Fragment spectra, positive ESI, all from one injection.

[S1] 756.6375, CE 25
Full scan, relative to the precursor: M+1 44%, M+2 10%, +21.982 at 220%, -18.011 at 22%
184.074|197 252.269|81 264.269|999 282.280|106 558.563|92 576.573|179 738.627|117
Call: Lipid: HexCer 18:1;O2/20:0 (C44H85NO8, [M+H]+). Double-bond positions are not determined. It comes off at 705 s.

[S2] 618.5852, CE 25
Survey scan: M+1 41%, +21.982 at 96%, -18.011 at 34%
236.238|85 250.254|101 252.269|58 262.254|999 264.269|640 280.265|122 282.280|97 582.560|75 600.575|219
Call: Cer 40:3;O2, C40H75NO3, [M+H]+; ceramide by its class-specific fragments. It comes off at 705 s.
Peak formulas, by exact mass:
- 600.575 = C40H74NO2+ (H2O lost)
- 282.280 = C18H36NO+

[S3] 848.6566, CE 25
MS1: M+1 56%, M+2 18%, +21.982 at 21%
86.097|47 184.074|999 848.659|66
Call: C50H91NO7P+; most likely C50H90NO7P as [M+H]+. No structure assigned. It comes off at 706 s.
Peak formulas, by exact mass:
- 848.659 = precursor
- 184.074 = C5H15NO4P+
- 86.097 = C5H12N+

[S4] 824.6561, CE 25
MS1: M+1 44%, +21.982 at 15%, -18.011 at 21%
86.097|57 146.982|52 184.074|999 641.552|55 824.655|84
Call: [M+H]+ of PC O-40:4, C48H90NO7P. It comes off at 706 s.
Peak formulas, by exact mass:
- 824.655 = precursor
- 184.074 = C5H15NO4P+
- 86.097 = C5H12N+

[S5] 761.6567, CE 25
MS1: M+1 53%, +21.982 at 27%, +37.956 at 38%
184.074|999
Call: C43H90N2O6P+; most likely C43H89N2O6P as [M+H]+. No structure assigned. It comes off at 708 s.
Peak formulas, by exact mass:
- 184.074 = C5H15NO4P+

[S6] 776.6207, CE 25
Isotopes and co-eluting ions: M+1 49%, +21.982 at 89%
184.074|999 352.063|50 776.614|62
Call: [M+H]+ of PC 35:0, C43H86NO8P. It comes off at 709 s.
Peak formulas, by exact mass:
- 184.074 = C5H15NO4P+

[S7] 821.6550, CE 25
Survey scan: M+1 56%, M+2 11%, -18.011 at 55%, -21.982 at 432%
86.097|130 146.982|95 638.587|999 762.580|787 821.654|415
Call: C46H91N2NaO6P+; most likely C46H91N2O6P as [M+Na]+. No structure assigned. It comes off at 709 s.
Peak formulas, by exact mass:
- 821.654 = precursor
- 86.097 = C5H12N+

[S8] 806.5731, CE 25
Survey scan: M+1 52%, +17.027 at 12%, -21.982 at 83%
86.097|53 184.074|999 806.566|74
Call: C46H81NO8P+; most likely C46H80NO8P as [M+H]+. No structure assigned. Class: Glycerophospholipids. It comes off at 710 s.
Peak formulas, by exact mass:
- 184.074 = C5H15NO4P+
- 86.097 = C5H12N+

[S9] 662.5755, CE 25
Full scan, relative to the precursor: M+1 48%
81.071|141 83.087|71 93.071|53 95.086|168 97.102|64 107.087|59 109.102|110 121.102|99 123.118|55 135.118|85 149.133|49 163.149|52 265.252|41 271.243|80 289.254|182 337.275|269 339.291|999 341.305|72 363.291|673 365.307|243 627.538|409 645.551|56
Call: Level 3: DG 38:4 | C41H72O5 | [M+NH4]+. Only the total of carbons and double bonds is known. It comes off at 710 s.
Peak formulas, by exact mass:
- 645.551 = C41H73O5+ (NH3 lost)
- 627.538 = C41H71O4+ (H2O + NH3 lost)
- 365.307 = C23H41O3+
- 337.275 = C21H37O3+
- 163.149 = C12H19+
- 149.133 = C11H17+
- 135.118 = C10H15+
- 123.118 = C9H15+
- 121.102 = C9H13+
- 109.102 = C8H13+
- 107.087 = C8H11+
- 97.102 = C7H13+
- 95.086 = C7H11+
- 93.071 = C7H9+
- 83.087 = C6H11+
- 81.071 = C6H9+

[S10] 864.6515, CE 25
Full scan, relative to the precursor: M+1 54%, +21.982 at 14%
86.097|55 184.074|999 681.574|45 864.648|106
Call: C50H91NO8P+; most likely C50H90NO8P as [M+H]+. No structure assigned. It comes off at 711 s.
Peak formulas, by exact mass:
- 864.648 = precursor
- 184.074 = C5H15NO4P+
- 86.097 = C5H12N+

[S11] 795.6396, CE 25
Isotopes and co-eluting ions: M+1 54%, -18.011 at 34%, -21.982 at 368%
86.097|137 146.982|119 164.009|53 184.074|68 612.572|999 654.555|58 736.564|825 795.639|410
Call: C44H89N2NaO6P+; most likely C44H89N2O6P as [M+Na]+. No structure assigned. Class: Sphingolipids. It comes off at 713 s.
Peak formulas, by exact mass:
- 795.639 = precursor
- 612.572 = C39H75NNaO2+
- 164.009 = C2H8NNaO4P+
- 146.982 = C2H5NaO4P+
- 86.097 = C5H12N+

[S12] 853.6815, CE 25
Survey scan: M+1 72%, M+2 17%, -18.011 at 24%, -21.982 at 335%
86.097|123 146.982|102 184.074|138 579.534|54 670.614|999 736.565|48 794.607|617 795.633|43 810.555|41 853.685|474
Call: [M+Na]+ of SM 42:1;O3, C47H95N2O7P. It comes off at 714 s.
Peak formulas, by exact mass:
- 853.685 = precursor
- 795.633 = C45H89NaO7P+ (C2H6N2 lost)
- 794.607 = C44H86NNaO7P+ (C3H9N lost)
- 736.565 = C41H80NNaO6P+
- 670.614 = C42H81NNaO3+
- 146.982 = C2H5NaO4P+
- 86.097 = C5H12N+

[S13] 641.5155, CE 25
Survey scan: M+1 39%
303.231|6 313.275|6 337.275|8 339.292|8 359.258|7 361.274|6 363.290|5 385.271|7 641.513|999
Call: Unknown. It comes off at 715 s.

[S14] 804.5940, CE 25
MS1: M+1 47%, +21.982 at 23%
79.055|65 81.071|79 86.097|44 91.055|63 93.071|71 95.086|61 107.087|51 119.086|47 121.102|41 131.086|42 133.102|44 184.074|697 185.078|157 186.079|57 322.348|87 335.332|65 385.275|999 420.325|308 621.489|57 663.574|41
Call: Ion formula C47H83NO7P+; adduct and structure open. It comes off at 715 s.
Peak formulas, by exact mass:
- 621.489 = C34H70O7P+
- 420.325 = C26H44O4+•
- 385.275 = C18H42O6P+
- 184.074 = C5H15NO4P+
- 133.102 = C10H13+
- 131.086 = C10H11+
- 121.102 = C9H13+
- 119.086 = C9H11+
- 107.087 = C8H11+
- 95.086 = C7H11+
- 93.071 = C7H9+
- 91.055 = C7H7+
- 86.097 = C5H12N+
- 81.071 = C6H9+
- 79.055 = C6H7+

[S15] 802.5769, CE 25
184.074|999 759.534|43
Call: Ion formula C45H82NNaO7P+; adduct and structure open. This ion alone may not settle the call. It comes off at 716 s.
Peak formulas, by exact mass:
- 759.534 = C43H77NaO7P+ (C2H5N lost)

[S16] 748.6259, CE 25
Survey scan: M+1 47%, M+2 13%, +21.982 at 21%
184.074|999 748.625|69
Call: [M+H]+ of PC O-34:0, C42H86NO7P. It comes off at 717 s.
Peak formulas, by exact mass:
- 748.625 = precursor
- 184.074 = C5H15NO4P+

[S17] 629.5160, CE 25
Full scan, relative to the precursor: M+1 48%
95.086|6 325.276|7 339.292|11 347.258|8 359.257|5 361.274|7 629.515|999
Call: C38H70NaO5+; most likely C38H70O5 as [M+Na]+. No structure assigned. It comes off at 717 s.
Peak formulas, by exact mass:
- 629.515 = precursor
- 361.274 = C21H38NaO3+
- 359.257 = C21H36NaO3+
- 347.258 = C20H36NaO3+
- 339.292 = C21H39O3+
- 325.276 = C20H37O3+
- 95.086 = C7H11+

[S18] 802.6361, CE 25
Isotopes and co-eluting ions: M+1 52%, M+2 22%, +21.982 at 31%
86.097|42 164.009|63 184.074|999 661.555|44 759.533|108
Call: PC 37:1, C45H88NO8P, [M+H]+; phosphatidylcholine by its class-specific fragments. Only the total of carbons and double bonds is known. It comes off at 718 s.
Peak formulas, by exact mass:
- 184.074 = C5H15NO4P+
- 86.097 = C5H12N+

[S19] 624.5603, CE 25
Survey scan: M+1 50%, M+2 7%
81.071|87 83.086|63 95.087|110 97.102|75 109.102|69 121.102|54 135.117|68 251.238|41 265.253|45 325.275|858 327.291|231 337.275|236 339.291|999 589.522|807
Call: [M+NH4]+ of DG 17:1_18:1, C38H70O5 (rule-based lipid annotation). It comes off at 719 s.
Peak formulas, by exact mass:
- 589.522 = C38H69O4+ (H2O + NH3 lost)
- 339.291 = C21H39O3+
- 135.117 = C10H15+
- 121.102 = C9H13+
- 109.102 = C8H13+
- 97.102 = C7H13+
- 95.087 = C7H11+
- 83.086 = C6H11+
- 81.071 = C6H9+

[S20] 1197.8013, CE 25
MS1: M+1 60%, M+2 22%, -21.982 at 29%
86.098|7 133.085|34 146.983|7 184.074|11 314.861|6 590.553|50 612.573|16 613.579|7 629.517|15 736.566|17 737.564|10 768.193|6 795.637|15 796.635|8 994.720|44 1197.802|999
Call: No annotation. It comes off at 720 s.

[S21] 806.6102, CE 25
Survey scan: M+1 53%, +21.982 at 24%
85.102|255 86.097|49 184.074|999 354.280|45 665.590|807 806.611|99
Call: Ion formula C47H85NO7P+; adduct and structure open. It comes off at 726 s.
Peak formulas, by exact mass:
- 806.611 = precursor
- 354.280 = C17H41NO4P+
- 184.074 = C5H15NO4P+
- 86.097 = C5H12N+
- 85.102 = C6H13+

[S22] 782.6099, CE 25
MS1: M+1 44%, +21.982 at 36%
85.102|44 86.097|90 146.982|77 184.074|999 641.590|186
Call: Ion formula C45H85NO7P+; adduct and structure open. It comes off at 726 s.
Peak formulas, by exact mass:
- 641.590 = C43H77O3+
- 184.074 = C5H15NO4P+
- 86.097 = C5H12N+
- 85.102 = C6H13+

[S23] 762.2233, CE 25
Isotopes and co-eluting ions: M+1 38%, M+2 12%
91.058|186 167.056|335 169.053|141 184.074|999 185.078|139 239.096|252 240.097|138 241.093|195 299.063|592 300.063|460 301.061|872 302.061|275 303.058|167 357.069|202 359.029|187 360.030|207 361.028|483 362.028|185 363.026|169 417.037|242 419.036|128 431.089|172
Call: Unknown. It comes off at 728 s.

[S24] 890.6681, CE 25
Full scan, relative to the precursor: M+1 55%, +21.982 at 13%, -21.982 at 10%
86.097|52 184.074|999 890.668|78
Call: [M+H]+ of PC 44:6, C52H92NO8P. It comes off at 730 s.
Peak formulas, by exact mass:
- 890.668 = precursor
- 184.074 = C5H15NO4P+
- 86.097 = C5H12N+

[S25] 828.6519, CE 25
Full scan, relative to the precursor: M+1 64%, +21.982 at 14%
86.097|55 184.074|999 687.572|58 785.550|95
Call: Ion formula C47H91NO8P+; adduct and structure open. It comes off at 730 s.
Peak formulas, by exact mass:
- 687.572 = C40H80O6P+
- 184.074 = C5H15NO4P+
- 86.097 = C5H12N+

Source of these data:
Instrument: Thermo Q Exactive Plus Orbitrap
Study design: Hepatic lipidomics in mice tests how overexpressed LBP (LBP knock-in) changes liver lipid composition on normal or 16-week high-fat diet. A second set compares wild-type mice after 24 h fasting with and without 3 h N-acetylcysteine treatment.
Run details: method: positive mode, reversed phase C18; run type: pooled QC; chromatography: Reversed phase; ACQUITY UPLC CSH C18 (100 x 2.1mm,1.7um); material: Liver
Data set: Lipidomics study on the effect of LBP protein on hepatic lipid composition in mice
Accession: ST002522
